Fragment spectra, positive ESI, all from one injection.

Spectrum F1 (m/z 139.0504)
strong (>30%): 93.0451 [C5H5N2+] 121.0401 [C6H5N2O+]
medium (5-30%): 122.0436 139.0503 [C6H7N2O2+ (precursor)]
weak (<5%): 66.0339 94.0475 121.0925
Interpretation: Ion C6H7N2O2+, likely [M+H]+ of C6H6N2O2; structure open. Estimated probability 0.98. Energy setting: 4.
Ranked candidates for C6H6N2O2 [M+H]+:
- 2-aminonicotinic acid, Nc1ncccc1C(=O)O 0.30
- Urocanic acid, O=C(O)C=Cc1cnc[nH]1 0.11
- none of these 0.59

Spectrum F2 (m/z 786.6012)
strong (>30%): 184.0738 [C5H15NO4P+] 786.6009 [C44H85NO8P+ (precursor)]
medium (5-30%): 185.0771
Interpretation: Ion formula C44H85NO8P+; adduct and structure open. Class: Glycerophospholipids. Estimated probability 1.00. Energy setting: 4.

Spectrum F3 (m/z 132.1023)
strong (>30%): 73.0287 [C3H5O2+] 132.1023 [C6H14NO2+ (precursor)]
medium (5-30%): 60.0811 [C3H10N+]
weak (<5%): 74.0317 86.0957 104.1072 [C5H14NO+]
Interpretation: Ion formula C6H14NO2+; adduct and structure open. Class: Organonitrogen compounds. Estimated probability 1.00. Energy setting: 4.
Ranked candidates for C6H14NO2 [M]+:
- 2-formyloxyethyl(trimethyl)azanium, C[N+](C)(C)CCOC=O 0.46
- none of these 0.54

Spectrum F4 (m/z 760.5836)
strong (>30%): 184.0737 [C5H15NO4P+] 760.5849 [C42H83NO8P+ (precursor)]
medium (5-30%): 185.0750
weak (<5%): 133.0848 186.0777
Interpretation: phosphatidylcholine; PC 34:1; C42H82NO8P; [M+H]+. Sum composition; the individual chains are not resolved. Energy setting: 4.

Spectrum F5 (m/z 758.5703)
strong (>30%): 184.0740 [C5H15NO4P+] 758.5706 [C42H81NO8P+ (precursor)]
medium (5-30%): 184.1390 185.0768
Interpretation: Lipid: PC 34:2 (C42H80NO8P, [M+H]+). Energy setting: 4.

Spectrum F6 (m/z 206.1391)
strong (>30%): 76.0759 [C3H10NO+] 102.0552 [C4H8NO2+ (piece *C(=O)NCCCO)] 170.1184 [C9H16NO2+] 188.1285 [C9H18NO3+] 206.1398 [C9H20NO4+ (precursor)]
medium (5-30%): 58.0652 [C3H8N+] 67.0548 [C5H7+] 69.0708 [C5H9+] 74.0238 [C2H4NO2+] 84.0447 [C4H6NO+] 85.0646 [C5H9O+] 95.0490 [C6H7O+] 103.0751 [C5H11O2+ (piece *C(O)C(C)(C)CO)] 124.0759 [C7H10NO+]
Interpretation: Dexpanthenol, C9H19NO4, [M+H]+, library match (level 2). SMILES CC(C)(CO)C(O)C(=O)NCCCO. Energy setting: 4.

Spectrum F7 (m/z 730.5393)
strong (>30%): 184.0741 [C5H15NO4P+]
medium (5-30%): 184.1391 185.0769 730.5396 [C40H77NO8P+ (precursor)]
weak (<5%): 184.2271
Interpretation: Fragments are those of a phosphatidylcholine. Mass fits PC 32:2, C40H76NO8P, as [M+H]+. Energy setting: 4.

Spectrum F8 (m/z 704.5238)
strong (>30%): 184.0736 [C5H15NO4P+]
medium (5-30%): 185.0761 704.5236 [C38H75NO8P+ (precursor)]
weak (<5%): 184.1388
Interpretation: PC 30:1, C38H74NO8P, [M+H]+; phosphatidylcholine by its class-specific fragments. Energy setting: 4.

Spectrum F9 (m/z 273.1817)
strong (>30%): 84.0449 [C4H6NO+] 130.0502 [C5H8NO3+ (piece *C(CCC(N)=O)C(=O)O)] 147.0763 [C5H11N2O3+ (piece *NC(CCC(N)=O)C(=O)O)]
medium (5-30%): 83.0609 [C4H7N2+] 101.0705 [C4H9N2O+] 127.1129 [C8H15O+ (piece *C(=O)CCCCCCC)] 129.0659 [C5H9N2O2+] 131.0536 144.1388 [C8H18NO+ (piece *NC(=O)CCCCCCC)]
weak (<5%): 57.0707 [C4H9+ (piece *CCCC)] 102.0553 [C4H8NO2+] 109.1022 [C8H13+] 148.0809
Interpretation: [M+H]+ of C13H24N2O4; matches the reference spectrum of CCCCCCCC(=O)NC(CCC(N)=O)C(=O)O. Energy setting: 4.

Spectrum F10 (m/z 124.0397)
strong (>30%): 124.0397 [C6H6NO2+ (precursor)]
medium (5-30%): 78.0338 [C5H4N+] 80.0498 [C5H6N+]
weak (<5%): 53.0383 79.0377 81.0538 96.0430 106.0292 [C6H4NO+] 107.0314 122.0242
Interpretation: [M+H]+, C6H5NO2, O=C(O)c1cccnc1, nicotinic acid [level 2] The spectrum does not separate it from Isonicotinic acid (O=C(O)c1ccncc1). Energy setting: 4.

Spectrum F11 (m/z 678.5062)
strong (>30%): 184.0739 [C5H15NO4P+]
medium (5-30%): 185.0752 678.5049 [C36H73NO8P+ (precursor)]
weak (<5%): 186.0776
Interpretation: Lipid: PC 28:0 (C36H72NO8P, [M+H]+). Only the total of carbons and double bonds is known. Energy setting: 4.

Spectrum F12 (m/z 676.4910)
strong (>30%): 184.0741 [C5H15NO4P+]
medium (5-30%): 185.0773 676.4939 [C36H71NO8P+ (precursor)]
weak (<5%): 86.0972
Interpretation: Lipid PC 28:1 (C36H70NO8P, [M+H]+); chains and positions are not fixed. Estimated probability 0.99. Energy setting: 4.

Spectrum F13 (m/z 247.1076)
strong (>30%): 130.0648 [C9H8N+ indolylmethyl (quinolinium)] 132.0814 [C9H10N+ (piece *Cc1c[nH]c2ccccc12)] 146.0606 [C9H8NO+] 159.0925 [C10H11N2+ tryptophan immonium] 188.0706 [C11H10NO2+ (piece *C(Cc1c[nH]c2ccccc12)C(=O)O)] 201.1025 [C12H13N2O+]
medium (5-30%): 84.0446 99.0797 118.0656 [C8H8N+ (piece *c1c[nH]c2ccccc12)] 130.0498 144.0805 [C10H10N+] 148.0603 170.0609 [C11H8NO+] 189.0740
Interpretation: Neutral formula C13H14N2O3 ([M+H]+); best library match N-Acetyltryptophan, SMILES CC(O)=NC(Cc1c[nH]c2ccccc12)C(=O)O. Energy setting: 4.

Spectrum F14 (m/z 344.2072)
strong (>30%): 84.0441 [C4H6NO+] 102.0559 [C4H8NO2+] 130.0497 [C5H8NO3+] 148.0610 [C5H10NO4+] 202.1074 [C9H16NO4+]
medium (5-30%): 67.0552 [C5H7+] 72.0817 [C4H10N+] 81.0705 [C6H9+] 95.0856 [C7H11+] 116.0709 [C5H10NO2+] 161.1339 [C12H17+] 174.1131 [C8H16NO3+] 179.1438 [C12H19O+] 326.1964 [C17H28NO5+]
Interpretation: Ion C17H30NO6+, likely [M+H]+ of C17H29NO6; structure open. Estimated probability 0.94. Energy setting: 4.

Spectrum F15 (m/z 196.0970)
strong (>30%): 91.0545 [C7H7+ benzyl/tropylium] 137.0602 [C8H9O2+ (piece *CCc1ccc(O)c(O)c1)]
medium (5-30%): 119.0497 [C8H7O+] 138.0636 154.0864 [C8H12NO2+]
weak (<5%): 109.0656 120.0521 196.0973 [C10H14NO3+ (precursor)]
Interpretation: Neutral formula C10H13NO3 ([M+H]+); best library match N-Acetyldopamine, SMILES CC(=O)NCCc1ccc(O)c(O)c1. Energy setting: 4.

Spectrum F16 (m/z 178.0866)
strong (>30%): 91.0542 [C7H7+] 136.0760 [C8H10NO+]
medium (5-30%): 119.0494 [C8H7O+] 137.0793
weak (<5%): 92.0577 107.0489 120.0532 178.0868 [C10H12NO2+ (precursor)]
Interpretation: Ion formula C10H12NO2+; adduct and structure open. Estimated probability 1.00. Energy setting: 4.
Ranked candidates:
- N-[(E)-2-(4-hydroxyphenyl)ethenyl]acetamide, CC(=O)NC=Cc1ccc(O)cc1 as [M+H]+ 0.19
- N-acetyloctopamine, CC(=O)NCC(O)c1ccc(O)cc1 as [M+H-H2O]+ 0.03
- none of these 0.78

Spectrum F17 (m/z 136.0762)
strong (>30%): 91.0542 [C7H7+] 119.0495 [C8H7O+] 136.0757 [C8H10NO+ (precursor)]
medium (5-30%): 65.0382 [C5H5+] 92.0586 107.0515 121.0905
weak (<5%): 79.0590 91.8747 94.0386 109.0623 118.0687 120.0518 120.0812
Interpretation: Ion formula C8H10NO+; adduct and structure open. May be an in-source fragment. Estimated probability 0.98. Possibly an in-source product of F16. Energy setting: 4.

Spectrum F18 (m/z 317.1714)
strong (>30%): 84.0448 [C4H6NO+] 129.0669 [C5H9N2O2+] 130.0504 [C5H8NO3+]
medium (5-30%): 83.0601 [C4H7N2+] 97.1004 101.0711 [C4H9N2O+] 102.0550 [C4H8NO2+] 125.0962 [C8H13O+] 142.1233 [C8H16NO+] 147.0774 [C5H11N2O3+] 148.0599 [C5H10NO4+] 226.1446 [C12H20NO3+] 254.1428 271.1637
Interpretation: Ion C14H25N2O6+, likely [M+H]+ of C14H24N2O6; structure open. Estimated probability 0.95. Energy setting: 4.
Ranked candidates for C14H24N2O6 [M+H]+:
- NC(=O)CCC(NC(=O)CCCCCCCC(=O)O)C(=O)O (in silico) 0.20
- none of these 0.80

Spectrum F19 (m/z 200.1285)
strong (>30%): 55.0542 [C4H7+] 76.0398 [C2H6NO2+] 79.0546 [C6H7+] 81.0703 [C6H9+] 97.1012 [C7H13+] 125.0964 [C8H13O+] 200.1289 [C10H18NO3+ (precursor)]
medium (5-30%): 67.0550 [C5H7+] 69.0693 [C5H9+] 83.0492 [C5H7O+] 83.0857 [C6H11+] 98.1041 107.0848 [C8H11+] 126.1000
Interpretation: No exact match. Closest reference: 3-hydroxynonanoyl glycine, CCCCCCC(O)CC(=O)NCC(=O)O ([M+H-H2O]+ 214.1438), shifted by -14.0157 (-CH2). Ion formula C10H18NO3+. The formula is firmer than the structure. Energy setting: 4.

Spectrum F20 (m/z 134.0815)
strong (>30%): 70.0655 [C4H8N+] 88.0766 [C4H10NO+] 106.0862 [C4H12NO2+] 116.0700 [C5H10NO2+]
medium (5-30%): 72.0468 91.0532 107.0882 134.0817 [C5H12NO3+ (precursor)]
weak (<5%): 68.0509 89.0788 95.0843 117.0713 120.0844 121.0883
Interpretation: Ion formula C5H12NO3+; adduct and structure open. This ion alone may not settle the call. Estimated probability 0.96. Energy setting: 4.

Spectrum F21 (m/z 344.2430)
strong (>30%): 76.0393 [C2H6NO2+] 81.0704 [C6H9+] 93.0692 [C7H9+] 95.0849 [C7H11+] 109.1019 [C8H13+] 121.1008 [C9H13+] 149.1359 215.1804 [C16H23+] 233.1899 [C16H25O+] 251.2021 [C16H27O2+] 326.2355
medium (5-30%): 97.1049 111.0810 [C7H11O+] 145.0998
Interpretation: Ion C18H34NO5+, likely [M+H]+ of C18H33NO5; structure open. Estimated probability 0.97. Energy setting: 4.
Ranked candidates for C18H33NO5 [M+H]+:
- O=C(O)CNC(=O)CCCCCCCCC(=O)CCCCCCO (in silico) 0.09
- 16-(carboxymethylamino)-16-oxohexadecanoic acid, O=C(O)CCCCCCCCCCCCCCC(=O)NCC(=O)O (in silico) 0.03
- none of these 0.88

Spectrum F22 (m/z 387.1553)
strong (>30%): 150.0552 [C8H8NO2+] 151.0622 152.0706 [C8H10NO2+] 192.0654 [C10H10NO3+] 193.0727 194.0800 269.0813 [C16H13O4+] 328.1194 [C18H18NO5+]
medium (5-30%): 123.0441 [C7H7O2+] 135.0448 [C8H7O2+] 196.0975 [C10H14NO3+] 206.0799 286.1092 [C16H16NO4+] 329.1197
Interpretation: Ion formula C20H23N2O6+; adduct and structure open. Estimated probability 0.94. Energy setting: 4.

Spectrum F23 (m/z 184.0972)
strong (>30%): 124.0755 [C7H10NO+] 184.0959 [C9H14NO3+ (precursor)]
medium (5-30%): 67.0537 [C5H7+] 70.0661 [C4H8N+] 81.0684 86.0936 88.0212 95.0520 96.0830 98.9837 102.0925 [C5H12NO+] 112.0793 123.0796 125.0596 [C7H9O2+]
Interpretation: Ion formula C9H14NO3+; adduct and structure open. Estimated probability 1.00. Energy setting: 4.

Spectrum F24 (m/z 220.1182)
strong (>30%): 90.0551 [C3H8NO2+] 98.0240 [C4H4NO2+] 124.0760 [C7H10NO+] 202.1077 [C9H16NO4+] 220.1176 [C9H18NO5+ (precursor)]
medium (5-30%): 70.0288 [C3H4NO+] 72.0447 [C3H6NO+] 85.0652 [C5H9O+] 95.0494 [C6H7O+] 103.0755 [C5H11O2+ (piece *C(O)C(C)(C)CO)] 113.0608 [C6H9O2+] 116.0347 [C4H6NO3+ (piece *C(=O)NCCC(=O)O)] 142.0866 [C7H12NO2+] 184.0969 [C9H14NO3+]
Interpretation: pantothenic acid, C9H17NO5, [M+H]+, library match (level 2). SMILES N(CCC(=O)O)C(=O)C(O)C(C)(C)CO Isomers are not excluded. Energy setting: 4.

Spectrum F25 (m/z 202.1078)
strong (>30%): 98.0239 [C4H4NO2+] 124.0761 [C7H10NO+] 142.0857 [C7H12NO2+] 202.1076 [C9H16NO4+ (precursor)]
medium (5-30%): 67.0551 [C5H7+] 69.0703 [C5H9+] 70.0300 85.0652 [C5H9O+] 95.0492 [C6H7O+] 100.0393 [C4H6NO2+] 113.0594 [C6H9O2+] 116.0334 125.0785 184.0978 [C9H14NO3+]
Interpretation: Ion formula C9H16NO4+; adduct and structure open. Estimated probability 1.00. May be an in-source fragment of F24. Energy setting: 4.

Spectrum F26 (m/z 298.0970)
strong (>30%): 136.0622 [C5H6N5+ protonated adenine]
medium (5-30%): 137.0633
weak (<5%): 61.0114 [C2H5S+] 97.0287 [C5H5O2+] 145.0324 [C6H9O2S+] 298.0974 [C11H16N5O3S+ (precursor)]
Interpretation: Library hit: 5'-methylthioadenosine; C11H15N5O3S; [M+H]+; CSCC1OC(n2cnc3c(N)ncnc32)C(O)C1O. Energy setting: 4.

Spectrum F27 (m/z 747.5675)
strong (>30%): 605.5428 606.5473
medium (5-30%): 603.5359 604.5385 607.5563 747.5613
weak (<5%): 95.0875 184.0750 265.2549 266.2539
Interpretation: Not annotated. Energy setting: 4.

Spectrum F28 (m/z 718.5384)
strong (>30%): 577.5195 [C37H69O4+] 578.5229
medium (5-30%): 576.5078 577.6351 579.5264 718.5383 [C39H77NO8P+ (precursor)]
weak (<5%): 95.0860 109.1013 239.2383 265.2532 308.2956 575.5043
Interpretation: Level 3: PE 34:1 | C39H76NO8P | [M+H]+. Energy setting: 4.

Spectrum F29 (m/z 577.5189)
strong (>30%): 549.4871 [C35H65O4+] 577.5192 [C37H69O4+ (precursor)]
medium (5-30%): 81.0697 [C6H9+] 95.0862 [C7H11+] 239.2322 550.4914 575.5035
weak (<5%): 71.0877 83.0857 [C6H11+] 85.1008 [C6H13+] 109.1020 [C8H13+] 135.1187 265.2522 [C18H33O+] 547.4725 [C35H63O4+]
Interpretation: Ion formula C37H69O4+; adduct and structure open. Estimated probability 0.92. Energy setting: 4.

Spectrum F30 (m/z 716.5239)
strong (>30%): 575.5042 [C37H67O4+] 576.5073 577.5190 [C37H69O4+] 578.5229
medium (5-30%): 574.4919 575.6191 716.5240 [C39H75NO8P+ (precursor)]
weak (<5%): 81.0704 83.0858 95.0857 [C7H11+] 109.1009 239.2376 265.2528 577.6341
Interpretation: Lipid: PE 34:2 (C39H74NO8P, [M+H]+). Energy setting: 4.

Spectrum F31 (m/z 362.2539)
strong (>30%): 76.0395 [C2H6NO2+] 81.0697 [C6H9+] 95.0858 [C7H11+] 109.1013 [C8H13+] 121.1015 [C9H13+] 233.1906 [C16H25O+] 251.2008 [C16H27O2+] 308.2216 [C18H30NO3+] 326.2322 [C18H32NO4+]
medium (5-30%): 93.0700 [C7H9+] 123.1174 [C9H15+] 135.1168 [C10H15+] 215.1781 280.2278 [C17H30NO2+]
Interpretation: Ion C18H36NO6+, likely [M+H]+ of C18H35NO6; structure open. Class: Carboxylic acids and derivatives. Estimated probability 0.98. Energy setting: 4.
Ranked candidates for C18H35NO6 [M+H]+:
- O=C(O)CNC(=O)CCCCCCCC(O)C(O)CCCCCCO (in silico) 0.16
- none of these 0.84

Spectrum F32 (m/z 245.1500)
strong (>30%): 84.0448 [C4H6NO+] 130.0501 [C5H8NO3+ (piece *C(CCC(N)=O)C(=O)O)]
medium (5-30%): 71.0857 [C5H11+ (piece *CCCCC)] 83.0607 [C4H7N2+] 99.0804 [C6H11O+ (piece *C(=O)CCCCC)] 101.0711 [C4H9N2O+] 116.1085 129.0667 [C5H9N2O2+] 131.0539 147.0777 [C5H11N2O3+ (piece *NC(CCC(N)=O)C(=O)O)] 181.0970
weak (<5%): 102.0542
Interpretation: [M+H]+ of C11H20N2O4; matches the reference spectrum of CCCCCC(=O)NC(CCC(N)=O)C(=O)O. Energy setting: 4.

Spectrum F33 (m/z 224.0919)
strong (>30%): 91.0544 [C7H7+] 106.0503 [C3H8NO3+]
medium (5-30%): 60.0453 [C2H6NO+] 88.0399 [C3H6NO2+] 92.0592
weak (<5%): 93.0712 137.9659 149.0220 160.0744 165.0527 224.0895
Interpretation: Ion formula C11H14NO4+; adduct and structure open. Estimated probability 1.00. Energy setting: 4.
